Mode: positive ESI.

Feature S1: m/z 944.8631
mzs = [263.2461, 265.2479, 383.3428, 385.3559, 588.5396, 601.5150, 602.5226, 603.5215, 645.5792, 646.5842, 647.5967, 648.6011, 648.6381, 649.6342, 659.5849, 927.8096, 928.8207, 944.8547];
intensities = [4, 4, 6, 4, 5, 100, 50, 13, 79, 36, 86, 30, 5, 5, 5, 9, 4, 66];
triacylglycerol; TG 57:3; C60H110O6; [M+NH4]+. RT 606 s. Energy setting: 20.
Annotated peaks: 588.5396: C38H70NO3+; 601.5150: C39H69O4+; 645.5792: C42H77O4+; 647.5967: C42H79O4+; 944.8547: C60H114NO6+ (precursor)

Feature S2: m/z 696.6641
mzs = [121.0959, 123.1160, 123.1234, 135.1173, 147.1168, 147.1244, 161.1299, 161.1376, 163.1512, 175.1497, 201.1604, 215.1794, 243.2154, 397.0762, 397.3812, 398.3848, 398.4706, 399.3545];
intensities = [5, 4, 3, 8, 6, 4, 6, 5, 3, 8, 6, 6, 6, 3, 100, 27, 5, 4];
SE 29:1/18:1, CCCCCCCCC=CCCCCCCCC(=O)OC1CCC2(C)C(=CCC3C2CCC2(C)C(C(C)CCC(CC)C(C)C)CCC32)C1 or a close isomer (C47H82O2, [M+NH4]+). RT 607 s. Energy setting: 20.
Possible structures for C47H82O2 [M+NH4]+ (probability): SE 29:1/18:1, CCCCCCCCC=CCCCCCCCC(=O)OC1CCC2(C)C(=CCC3C2CCC2(C)C(C(C)CCC(CC)C(C)C)CCC32)C1 (0.38); CCCCCC=CCC=CCCCCCCCC(=O)OC1CCCC2CCC3C4CCC(C(C)CCC(CC)C(C)C)C4(C)CCC3C21C (0.10); CCCCCCCCC=CCCCCCCCC(=O)OCC1CCC2(C)C3CCC4(C)C(CCC4C(C)CCC(CC)C(C)C)C3=CCC12 (in silico) (0.03); something else (0.49)
Annotated peaks: 123.1160: C9H15+; 135.1173: C10H15+; 147.1168: C11H15+; 175.1497: C13H19+; 215.1794: C16H23+; 397.3812: C29H49+

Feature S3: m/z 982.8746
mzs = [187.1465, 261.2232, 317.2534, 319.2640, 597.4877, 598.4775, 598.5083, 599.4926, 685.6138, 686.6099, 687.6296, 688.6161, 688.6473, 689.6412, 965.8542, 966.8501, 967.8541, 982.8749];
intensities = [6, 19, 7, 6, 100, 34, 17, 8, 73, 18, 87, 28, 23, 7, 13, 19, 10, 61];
The ion is C63H116NO6+. Likely class: Glycerolipids. RT 606 s. Energy setting: 20.
Annotated peaks: 187.1465: C14H19+; 261.2232: C18H29O+; 319.2640: C21H35O2+; 597.4877: C39H65O4+; 598.4775: C38H64NO4+; 598.5083: C35H68NO6+; 685.6138: C45H81O4+; 686.6099: C44H80NO4+; 687.6296: C45H83O4+; 688.6473: C41H86NO6+; 689.6412: C45H85O4+; 965.8542: C63H113O6+; 966.8501: C62H112NO6+; 982.8749: C63H116NO6+ (precursor)

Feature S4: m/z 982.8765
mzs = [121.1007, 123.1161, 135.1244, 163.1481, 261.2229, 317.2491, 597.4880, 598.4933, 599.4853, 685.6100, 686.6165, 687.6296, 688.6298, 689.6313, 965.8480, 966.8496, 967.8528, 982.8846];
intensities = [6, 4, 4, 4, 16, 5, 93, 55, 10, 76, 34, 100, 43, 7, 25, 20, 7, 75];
The ion is C63H116NO6+. Likely class: Glycerolipids. RT 607 s. Energy setting: 20.
Annotated peaks: 121.1007: C9H13+; 123.1161: C9H15+; 261.2229: C18H29O+; 317.2491: C21H33O2+; 597.4880: C39H65O4+; 685.6100: C45H81O4+; 687.6296: C45H83O4+; 688.6298: C44H82NO4+; 965.8480: C63H113O6+; 966.8496: C62H112NO6+; 982.8846: C63H116NO6+ (precursor)

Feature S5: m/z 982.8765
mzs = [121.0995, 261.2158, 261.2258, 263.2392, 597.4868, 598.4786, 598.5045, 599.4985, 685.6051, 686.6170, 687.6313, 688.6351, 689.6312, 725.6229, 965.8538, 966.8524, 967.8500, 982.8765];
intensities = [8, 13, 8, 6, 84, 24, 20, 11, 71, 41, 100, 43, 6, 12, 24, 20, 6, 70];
The ion is C63H116NO6+. Likely class: Glycerolipids. RT 606 s. Energy setting: 20.
Annotated peaks: 263.2392: C18H31O+; 597.4868: C39H65O4+; 598.4786: C38H64NO4+; 598.5045: C35H68NO6+; 599.4985: C39H67O4+; 687.6313: C45H83O4+; 965.8538: C63H113O6+; 966.8524: C62H112NO6+; 982.8765: C63H116NO6+ (precursor)

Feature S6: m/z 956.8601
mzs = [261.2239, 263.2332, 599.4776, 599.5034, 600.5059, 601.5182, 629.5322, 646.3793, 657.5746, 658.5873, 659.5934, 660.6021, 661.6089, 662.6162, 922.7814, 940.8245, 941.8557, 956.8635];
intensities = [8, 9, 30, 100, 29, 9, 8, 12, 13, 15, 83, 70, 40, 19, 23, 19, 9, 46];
triacylglycerol; TG 58:4; C61H110O6; [M+NH4]+. RT 606 s. Energy setting: 20.
Annotated peaks: 261.2239: C18H29O+; 599.5034: C39H67O4+; 601.5182: C39H69O4+; 659.5934: C43H79O4+; 661.6089: C43H81O4+; 940.8245: C60H110NO6+; 956.8635: C61H114NO6+ (precursor)

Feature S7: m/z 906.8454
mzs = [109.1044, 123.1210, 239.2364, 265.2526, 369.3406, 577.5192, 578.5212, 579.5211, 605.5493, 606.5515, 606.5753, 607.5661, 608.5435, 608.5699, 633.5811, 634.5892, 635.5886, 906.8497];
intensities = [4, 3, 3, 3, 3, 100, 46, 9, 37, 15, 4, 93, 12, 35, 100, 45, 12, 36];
Lipid: TG 54:1 (C57H108O6, [M+NH4]+). Sum composition; the individual chains are not resolved. RT 605 s. Energy setting: 20.
Annotated peaks: 577.5192: C37H69O4+; 605.5493: C39H73O4+; 607.5661: C39H75O4+; 633.5811: C41H77O4+; 906.8497: C57H112NO6+ (precursor)

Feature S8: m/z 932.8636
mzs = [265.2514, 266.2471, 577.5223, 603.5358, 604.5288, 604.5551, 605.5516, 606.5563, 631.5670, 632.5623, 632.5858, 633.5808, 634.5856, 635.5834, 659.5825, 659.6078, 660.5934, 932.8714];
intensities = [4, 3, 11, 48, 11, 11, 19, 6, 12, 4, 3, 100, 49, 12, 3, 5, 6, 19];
Level 3: TG 56:2 | C59H110O6 | [M+NH4]+. Only the total of carbons and double bonds is known. RT 607 s. Energy setting: 20.
Annotated peaks: 265.2514: C18H33O+; 577.5223: C37H69O4+; 603.5358: C39H71O4+; 604.5288: C38H70NO4+; 604.5551: C35H74NO6+; 605.5516: C39H73O4+; 631.5670: C41H75O4+; 632.5623: C40H74NO4+; 633.5808: C41H77O4+; 660.5934: C42H78NO4+; 932.8714: C59H114NO6+ (precursor)

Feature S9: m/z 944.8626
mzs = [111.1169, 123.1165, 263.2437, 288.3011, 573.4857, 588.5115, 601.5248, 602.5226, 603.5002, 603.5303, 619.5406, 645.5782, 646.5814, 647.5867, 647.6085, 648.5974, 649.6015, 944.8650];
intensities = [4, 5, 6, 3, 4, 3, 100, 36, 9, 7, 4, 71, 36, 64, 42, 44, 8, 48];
The ion is C60H114NO6+. Likely class: Glycerolipids. RT 607 s. Energy setting: 20.
Annotated peaks: 123.1165: C9H15+; 573.4857: C37H65O4+; 601.5248: C39H69O4+; 603.5002: C38H67O5+; 603.5303: C39H71O4+; 645.5782: C42H77O4+; 646.5814: C41H76NO4+; 648.5974: C41H78NO4+; 944.8650: C60H114NO6+ (precursor)

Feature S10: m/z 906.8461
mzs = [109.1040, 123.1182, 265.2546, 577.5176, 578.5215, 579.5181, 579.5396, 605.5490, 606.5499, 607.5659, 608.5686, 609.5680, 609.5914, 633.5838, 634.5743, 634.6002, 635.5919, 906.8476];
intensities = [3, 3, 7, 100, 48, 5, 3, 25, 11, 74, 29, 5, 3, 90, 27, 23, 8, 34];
The ion is C57H112NO6+. Likely class: Glycerolipids. RT 607 s. Energy setting: 20.
Annotated peaks: 265.2546: C18H33O+; 577.5176: C37H69O4+; 605.5490: C39H73O4+; 607.5659: C39H75O4+; 633.5838: C41H77O4+; 634.5743: C40H76NO4+; 635.5919: C41H79O4+; 906.8476: C57H112NO6+ (precursor)

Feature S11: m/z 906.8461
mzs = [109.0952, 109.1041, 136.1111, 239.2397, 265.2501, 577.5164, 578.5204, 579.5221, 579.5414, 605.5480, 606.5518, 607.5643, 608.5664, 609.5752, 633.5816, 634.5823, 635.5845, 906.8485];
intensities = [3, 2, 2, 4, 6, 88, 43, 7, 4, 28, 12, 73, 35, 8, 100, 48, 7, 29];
The ion is C57H112NO6+. Likely class: Glycerolipids. RT 606 s. Energy setting: 20.
Annotated peaks: 265.2501: C18H33O+; 577.5164: C37H69O4+; 605.5480: C39H73O4+; 607.5643: C39H75O4+; 633.5816: C41H77O4+; 906.8485: C57H112NO6+ (precursor)

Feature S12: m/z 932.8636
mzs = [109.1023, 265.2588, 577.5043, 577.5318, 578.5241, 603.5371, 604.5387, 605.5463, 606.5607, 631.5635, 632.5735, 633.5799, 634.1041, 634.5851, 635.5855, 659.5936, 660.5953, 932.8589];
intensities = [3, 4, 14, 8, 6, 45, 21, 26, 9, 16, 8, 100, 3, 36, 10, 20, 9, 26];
Lipid: TG 56:2 (C59H110O6, [M+NH4]+). RT 607 s. Energy setting: 20.
Annotated peaks: 603.5371: C39H71O4+; 605.5463: C39H73O4+; 631.5635: C41H75O4+; 633.5799: C41H77O4+; 659.5936: C43H79O4+; 932.8589: C59H114NO6+ (precursor)

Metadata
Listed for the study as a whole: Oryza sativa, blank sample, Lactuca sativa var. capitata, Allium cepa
Acquired on: Waters Xevo G2 Q-Tof
Sample: organism: Fagopyrum esculentum; tissue: seed
Study: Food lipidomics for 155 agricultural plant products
